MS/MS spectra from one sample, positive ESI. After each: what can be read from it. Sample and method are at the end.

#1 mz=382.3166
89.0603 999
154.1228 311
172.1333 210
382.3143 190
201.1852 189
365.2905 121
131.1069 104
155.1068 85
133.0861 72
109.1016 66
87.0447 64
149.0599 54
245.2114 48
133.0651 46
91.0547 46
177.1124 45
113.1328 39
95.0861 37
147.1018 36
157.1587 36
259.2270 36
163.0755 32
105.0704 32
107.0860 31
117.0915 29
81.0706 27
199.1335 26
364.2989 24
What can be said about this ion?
Ion formula C19H44NO6+; adduct and structure open. Confidence 1.00. Observed at 9.8 min.
Peak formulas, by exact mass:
  382.3143 C19H44NO6+ precursor
  365.2905 C19H41O6+ (NH3 lost)
  201.1852 C12H25O2+
  177.1124 C8H17O4+
  172.1333 C9H18NO2+
  155.1068 C9H15O2+
  154.1228 C9H16NO+
  133.0861 C6H13O3+
  133.0651 C9H9O+
  131.1069 C7H15O2+
  109.1016 C8H13+
  91.0547 C7H7+
  89.0603 C4H9O2+
  87.0447 C4H7O2+

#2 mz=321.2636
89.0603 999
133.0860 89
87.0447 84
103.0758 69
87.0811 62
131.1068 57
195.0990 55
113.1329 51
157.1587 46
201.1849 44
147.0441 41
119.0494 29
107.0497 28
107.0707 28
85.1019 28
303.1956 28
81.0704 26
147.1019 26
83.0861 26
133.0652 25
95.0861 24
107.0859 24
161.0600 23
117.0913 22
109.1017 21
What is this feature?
Ion C17H37O5+, likely [M+H]+ of C17H36O5; structure open. Confidence 0.98. Observed at 9.8 min.
Peak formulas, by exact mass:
  201.1849 C12H25O2+
  157.1587 C10H21O+
  131.1068 C7H15O2+
  113.1329 C8H17+
  103.0758 C5H11O2+
  87.0811 C5H11O+
  87.0447 C4H7O2+

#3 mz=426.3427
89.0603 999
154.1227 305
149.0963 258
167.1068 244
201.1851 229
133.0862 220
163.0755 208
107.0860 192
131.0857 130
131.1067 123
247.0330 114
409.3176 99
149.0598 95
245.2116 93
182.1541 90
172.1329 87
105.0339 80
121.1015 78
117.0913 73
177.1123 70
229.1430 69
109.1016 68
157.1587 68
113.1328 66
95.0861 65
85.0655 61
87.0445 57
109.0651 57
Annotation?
Ion formula C21H48NO7+; adduct and structure open. Likely class: Organooxygen compounds. Confidence 0.99. Observed at 9.8 min.
Peak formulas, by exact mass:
  409.3176 C21H45O7+ (NH3 lost)
  229.1430 C12H21O4+
  201.1851 C12H25O2+
  182.1541 C11H20NO+
  177.1123 C8H17O4+
  172.1329 C9H18NO2+
  167.1068 C10H15O2+
  163.0755 C10H11O2+
  157.1587 C10H21O+
  154.1227 C9H16NO+
  149.0963 C10H13O+
  149.0598 C9H9O2+
  133.0862 C6H13O3+
  131.1067 C7H15O2+
  131.0857 C10H11+
  121.1015 C9H13+
  117.0913 C6H13O2+
  113.1328 C8H17+
  109.1016 C8H13+
  109.0651 C7H9O+
  107.0860 C8H11+
  105.0339 C7H5O+
  95.0861 C7H11+
  89.0603 C4H9O2+
  87.0445 C4H7O2+
  85.0655 C5H9O+

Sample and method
Acquired on: Q Exactive
Sample: run type: blank
Project: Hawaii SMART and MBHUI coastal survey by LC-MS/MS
